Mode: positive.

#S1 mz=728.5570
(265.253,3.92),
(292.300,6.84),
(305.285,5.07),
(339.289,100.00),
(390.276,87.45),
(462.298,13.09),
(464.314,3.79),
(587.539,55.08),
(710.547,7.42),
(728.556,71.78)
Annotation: C41H79NO7P+; most likely C41H78NO7P as [M+H]+. No structure assigned. Estimated probability 0.98. tR 7.1 min.
Peak formulas, by exact mass: m/z 292.300 C20H38N+; m/z 305.285 C21H37O+; m/z 339.289 C21H39O3+; m/z 462.298 C23H45NO6P+; m/z 587.539 C39H71O3+; m/z 710.547 C41H77NO6P+ (H2O lost); m/z 728.556 precursor

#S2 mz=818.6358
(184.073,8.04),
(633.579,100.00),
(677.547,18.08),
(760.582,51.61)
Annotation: Unknown. tR 6.9 min.

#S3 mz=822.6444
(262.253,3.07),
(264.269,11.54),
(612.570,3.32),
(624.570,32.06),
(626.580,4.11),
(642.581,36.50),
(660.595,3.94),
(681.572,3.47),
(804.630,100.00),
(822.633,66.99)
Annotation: [M+H]+ of HexCer 42:4;O3, C48H87NO9. Estimated probability 0.98. tR 6.9 min.
Peak formulas, by exact mass: m/z 264.269 C18H34N+; m/z 624.570 C42H74NO2+; m/z 642.581 C42H76NO3+; m/z 804.630 C48H86NO8+ (H2O lost)

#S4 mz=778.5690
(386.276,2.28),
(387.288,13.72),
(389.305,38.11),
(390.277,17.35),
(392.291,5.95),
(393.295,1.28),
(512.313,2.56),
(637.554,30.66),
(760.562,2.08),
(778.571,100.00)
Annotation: C45H81NO7P+; most likely C45H80NO7P as [M+H]+. No structure assigned. Class: Glycerophospholipids. Estimated probability 0.99. tR 7.2 min.
Peak formulas, by exact mass: m/z 387.288 C25H39O3+; m/z 389.305 C25H41O3+; m/z 392.291 C20H43NO4P+; m/z 512.313 C27H47NO6P+; m/z 760.562 C45H79NO6P+ (H2O lost); m/z 778.571 precursor

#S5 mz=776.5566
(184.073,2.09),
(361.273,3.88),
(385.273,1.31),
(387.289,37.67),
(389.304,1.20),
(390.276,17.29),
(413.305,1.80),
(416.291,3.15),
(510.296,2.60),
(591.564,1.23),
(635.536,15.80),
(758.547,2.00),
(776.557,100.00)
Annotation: Composition C45H79NO7P+; not identified further. Class: Glycerophospholipids. Estimated probability 0.99. tR 6.9 min.
Peak formulas, by exact mass: m/z 184.073 C5H15NO4P+; m/z 361.273 C23H37O3+; m/z 387.289 C25H39O3+; m/z 390.276 C20H41NO4P+; m/z 416.291 C22H43NO4P+; m/z 510.296 C27H45NO6P+; m/z 758.547 C45H77NO6P+ (H2O lost); m/z 776.557 precursor

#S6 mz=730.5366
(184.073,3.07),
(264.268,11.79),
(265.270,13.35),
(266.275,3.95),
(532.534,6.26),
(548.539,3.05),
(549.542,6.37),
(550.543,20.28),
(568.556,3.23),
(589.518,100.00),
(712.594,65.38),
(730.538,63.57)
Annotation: Lipid: PE 35:2 (C40H76NO8P, [M+H]+). tR 6.7 min.
Peak formulas, by exact mass: m/z 264.268 C18H34N+; m/z 589.518 C38H69O4+; m/z 730.538 precursor

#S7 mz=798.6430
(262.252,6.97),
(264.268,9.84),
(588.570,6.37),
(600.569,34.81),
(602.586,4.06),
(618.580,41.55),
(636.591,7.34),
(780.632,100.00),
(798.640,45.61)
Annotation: C46H88NO9+; most likely C46H87NO9 as [M+H]+. No structure assigned. Class: Sphingolipids. Estimated probability 0.99. tR 7.2 min.
Peak formulas, by exact mass: m/z 262.252 C18H32N+; m/z 264.268 C18H34N+; m/z 588.570 C39H74NO2+; m/z 600.569 C40H74NO2+; m/z 602.586 C40H76NO2+; m/z 618.580 C40H76NO3+; m/z 636.591 C40H78NO4+; m/z 780.632 C46H86NO8+ (H2O lost); m/z 798.640 precursor

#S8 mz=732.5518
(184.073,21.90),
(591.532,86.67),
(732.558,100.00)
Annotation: Composition C40H79NO8P+; not identified further. Class: Glycerophospholipids. Estimated probability 0.99. tR 7.1 min.
Peak formulas, by exact mass: m/z 184.073 C5H15NO4P+; m/z 591.532 C38H71O4+; m/z 732.558 precursor

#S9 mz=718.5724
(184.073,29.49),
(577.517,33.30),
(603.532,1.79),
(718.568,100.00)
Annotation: ether phosphatidylcholine; PC O-32:1; C40H80NO7P; [M+H]+. Sum composition; the individual chains are not resolved. tR 7.1 min.
Peak formulas, by exact mass: m/z 184.073 C5H15NO4P+; m/z 577.517 C37H69O4+; m/z 603.532 C39H71O4+; m/z 718.568 precursor

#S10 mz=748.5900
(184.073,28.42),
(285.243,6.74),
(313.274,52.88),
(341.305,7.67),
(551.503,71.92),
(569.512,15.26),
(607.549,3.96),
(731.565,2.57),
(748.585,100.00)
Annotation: [M+NH4]+ of MGDG 16:0_16:0, C41H78O10 (rule-based lipid annotation). Branching and the place of the chain on the backbone are not determined. tR 7.0 min.
Peak formulas, by exact mass: m/z 285.243 C17H33O3+; m/z 313.274 C19H37O3+; m/z 341.305 C21H41O3+; m/z 551.503 C35H67O4+; m/z 569.512 C35H69O5+; m/z 748.585 precursor

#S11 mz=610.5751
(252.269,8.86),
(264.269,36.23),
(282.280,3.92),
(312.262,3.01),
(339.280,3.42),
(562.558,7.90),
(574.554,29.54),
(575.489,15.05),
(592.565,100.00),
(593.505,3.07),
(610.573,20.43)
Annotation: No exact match. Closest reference: Cer 35:1;O2 ([M+H]+ 552.5350), shifted by +58.0419 (+C3H6O). (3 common, 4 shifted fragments) Formula C38H75NO4, [M+H]+. The formula is firmer than the structure. tR 7.1 min.
Peak formulas, by exact mass: m/z 252.269 C17H34N+; m/z 264.269 C18H34N+; m/z 282.280 C18H36NO+; m/z 562.558 C37H72NO2+ (CH4O2 lost); m/z 574.554 C38H72NO2+ (2 H2O lost); m/z 592.565 C38H74NO3+ (H2O lost); m/z 610.573 precursor

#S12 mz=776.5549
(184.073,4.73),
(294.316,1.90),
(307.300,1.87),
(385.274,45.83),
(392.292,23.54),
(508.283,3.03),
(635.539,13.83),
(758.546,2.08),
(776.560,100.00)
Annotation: Composition C45H79NO7P+; not identified further. Class: Glycerophospholipids. Estimated probability 1.00. tR 7.2 min.
Peak formulas, by exact mass: m/z 184.073 C5H15NO4P+; m/z 294.316 C20H40N+; m/z 307.300 C21H39O+; m/z 508.283 C27H43NO6P+; m/z 635.539 C43H71O3+; m/z 758.546 C45H77NO6P+ (H2O lost); m/z 776.560 precursor

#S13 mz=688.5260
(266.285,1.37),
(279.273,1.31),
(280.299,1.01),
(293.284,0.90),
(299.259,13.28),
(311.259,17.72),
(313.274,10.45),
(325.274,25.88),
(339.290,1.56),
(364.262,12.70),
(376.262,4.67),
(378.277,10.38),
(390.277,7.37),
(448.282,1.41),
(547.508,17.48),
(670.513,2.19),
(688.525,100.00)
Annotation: C38H75NO7P+; most likely C38H74NO7P as [M+H]+. No structure assigned. Estimated probability 1.00. tR 6.9 min.
Peak formulas, by exact mass: m/z 266.285 C18H36N+; m/z 299.259 C18H35O3+; m/z 311.259 C19H35O3+; m/z 313.274 C19H37O3+; m/z 325.274 C20H37O3+; m/z 339.290 C21H39O3+; m/z 390.277 C20H41NO4P+; m/z 448.282 C22H43NO6P+; m/z 547.508 C36H67O3+; m/z 670.513 C38H73NO6P+ (H2O lost); m/z 688.525 precursor

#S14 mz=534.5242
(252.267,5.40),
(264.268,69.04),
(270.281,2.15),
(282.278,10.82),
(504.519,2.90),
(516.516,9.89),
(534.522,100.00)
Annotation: Composition C35H68NO2+; not identified further. Estimated probability 1.00. tR 7.0 min.
Peak formulas, by exact mass: m/z 264.268 C18H34N+; m/z 282.278 C18H36NO+; m/z 516.516 C35H66NO+ (H2O lost); m/z 534.522 precursor

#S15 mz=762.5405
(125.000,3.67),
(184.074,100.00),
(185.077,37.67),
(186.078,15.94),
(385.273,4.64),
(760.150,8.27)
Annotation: ether phosphatidylcholine; PC O-36:7; C44H76NO7P; [M+H]+. Sum composition; the individual chains are not resolved. tR 6.9 min.
Peak formulas, by exact mass: m/z 184.074 C5H15NO4P+

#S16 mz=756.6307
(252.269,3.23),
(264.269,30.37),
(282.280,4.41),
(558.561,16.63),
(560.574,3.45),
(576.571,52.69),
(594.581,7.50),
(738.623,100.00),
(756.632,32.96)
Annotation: Head-group and chain ions give hexosylceramide: HexCer 18:1;O2/20:0, C44H85NO8, [M+H]+. Double-bond positions are not determined. tR 7.3 min.
Peak formulas, by exact mass: m/z 264.269 C18H34N+; m/z 282.280 C18H36NO+; m/z 558.561 C38H72NO+; m/z 576.571 C38H74NO2+; m/z 594.581 C38H76NO3+; m/z 738.623 C44H84NO7+ (H2O lost); m/z 756.632 precursor

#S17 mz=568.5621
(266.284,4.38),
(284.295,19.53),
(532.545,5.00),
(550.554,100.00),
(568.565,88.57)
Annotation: Composition C36H74NO3+; not identified further. Class: Sphingolipids. Estimated probability 1.00. tR 7.0 min.
Peak formulas, by exact mass: m/z 266.284 C18H36N+; m/z 284.295 C18H38NO+; m/z 532.545 C36H70NO+ (2 H2O lost); m/z 550.554 C36H72NO2+ (H2O lost); m/z 568.565 precursor

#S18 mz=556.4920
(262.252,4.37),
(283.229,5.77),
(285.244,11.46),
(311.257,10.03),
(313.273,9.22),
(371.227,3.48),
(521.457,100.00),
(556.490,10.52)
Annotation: C33H66NO5+; most likely C33H62O5 as [M+NH4]+. No structure assigned. Class: Glycerolipids. Estimated probability 0.98. tR 6.9 min.
Peak formulas, by exact mass: m/z 262.252 C18H32N+; m/z 285.244 C17H33O3+; m/z 311.257 C19H35O3+; m/z 313.273 C19H37O3+; m/z 521.457 C33H61O4+ (H2O + NH3 lost); m/z 556.490 precursor

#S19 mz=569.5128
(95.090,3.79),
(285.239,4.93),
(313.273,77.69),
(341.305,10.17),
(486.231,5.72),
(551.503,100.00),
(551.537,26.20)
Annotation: Composition C35H69O5+; not identified further. Estimated probability 1.00. tR 7.0 min.
Peak formulas, by exact mass: m/z 313.273 C19H37O3+; m/z 341.305 C21H41O3+; m/z 551.503 C35H67O4+ (H2O lost)

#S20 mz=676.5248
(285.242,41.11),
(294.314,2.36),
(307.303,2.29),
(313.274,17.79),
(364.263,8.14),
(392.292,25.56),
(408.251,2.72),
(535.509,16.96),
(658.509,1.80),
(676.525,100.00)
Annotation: C37H75NO7P+; most likely C37H74NO7P as [M+H]+. No structure assigned. Class: Glycerophospholipids. Estimated probability 1.00. tR 7.1 min.
Peak formulas, by exact mass: m/z 285.242 C17H33O3+; m/z 294.314 C20H40N+; m/z 313.274 C19H37O3+; m/z 392.292 C20H43NO4P+; m/z 408.251 C19H39NO6P+; m/z 535.509 C35H67O3+; m/z 676.525 precursor

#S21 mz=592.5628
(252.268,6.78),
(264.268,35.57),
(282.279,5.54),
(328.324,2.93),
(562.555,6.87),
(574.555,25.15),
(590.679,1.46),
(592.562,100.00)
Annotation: Cer 18:1;O2/20:1, C38H73NO3, [M+H]+; ceramide by its class-specific fragments. tR 7.1 min.
Peak formulas, by exact mass: m/z 252.268 C17H34N+; m/z 264.268 C18H34N+; m/z 282.279 C18H36NO+; m/z 562.555 C37H72NO2+ (CH2O lost); m/z 574.555 C38H72NO2+ (H2O lost); m/z 592.562 precursor

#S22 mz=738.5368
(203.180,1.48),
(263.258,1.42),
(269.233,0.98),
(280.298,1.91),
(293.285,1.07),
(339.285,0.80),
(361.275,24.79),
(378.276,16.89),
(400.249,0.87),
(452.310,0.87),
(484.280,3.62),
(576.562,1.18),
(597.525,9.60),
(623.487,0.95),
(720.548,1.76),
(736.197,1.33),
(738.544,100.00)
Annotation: C42H77NO7P+; most likely C42H76NO7P as [M+H]+. No structure assigned. Estimated probability 0.97. tR 6.9 min.
Peak formulas, by exact mass: m/z 203.180 C15H23+; m/z 280.298 C19H38N+; m/z 293.285 C20H37O+; m/z 361.275 C23H37O3+; m/z 378.276 C19H41NO4P+; m/z 484.280 C25H43NO6P+; m/z 597.525 C40H69O3+; m/z 738.544 precursor

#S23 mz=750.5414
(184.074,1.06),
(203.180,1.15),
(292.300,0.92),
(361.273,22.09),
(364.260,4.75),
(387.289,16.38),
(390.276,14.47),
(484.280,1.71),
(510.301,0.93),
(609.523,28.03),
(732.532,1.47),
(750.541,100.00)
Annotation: C43H77NO7P+; most likely C43H76NO7P as [M+H]+. No structure assigned. Class: Glycerophospholipids. Estimated probability 0.98. tR 6.7 min.
Peak formulas, by exact mass: m/z 203.180 C15H23+; m/z 361.273 C23H37O3+; m/z 364.260 C18H39NO4P+; m/z 387.289 C25H39O3+; m/z 390.276 C20H41NO4P+; m/z 484.280 C25H43NO6P+; m/z 609.523 C41H69O3+; m/z 732.532 C43H75NO6P+ (H2O lost); m/z 750.541 precursor

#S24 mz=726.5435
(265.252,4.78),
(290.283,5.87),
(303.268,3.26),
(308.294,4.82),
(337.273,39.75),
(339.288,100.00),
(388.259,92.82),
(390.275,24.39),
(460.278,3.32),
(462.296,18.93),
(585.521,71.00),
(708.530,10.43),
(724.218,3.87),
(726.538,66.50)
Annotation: C41H77NO7P+; most likely C41H76NO7P as [M+H]+. No structure assigned. Estimated probability 0.99. tR 6.8 min.
Peak formulas, by exact mass: m/z 265.252 C18H33O+; m/z 290.283 C20H36N+; m/z 308.294 C20H38NO+; m/z 337.273 C21H37O3+; m/z 339.288 C21H39O3+; m/z 388.259 C20H39NO4P+; m/z 390.275 C20H41NO4P+; m/z 462.296 C23H45NO6P+; m/z 585.521 C39H69O3+; m/z 708.530 C41H75NO6P+ (H2O lost); m/z 726.538 precursor

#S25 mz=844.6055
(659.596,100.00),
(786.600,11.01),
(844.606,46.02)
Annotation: Fragments are those of a phosphatidylserine. Mass fits PS 40:2, C46H86NO10P, as [M+H]+. tR 7.0 min.
Peak formulas, by exact mass: m/z 659.596 C43H79O4+; m/z 786.600 C44H85NO8P+ (C2H2O2 lost); m/z 844.606 precursor

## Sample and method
Organism: Mus musculus
Sample metadata: enos background: +/+; health: control; genotype: db/m; material: sciatic nerve
Title: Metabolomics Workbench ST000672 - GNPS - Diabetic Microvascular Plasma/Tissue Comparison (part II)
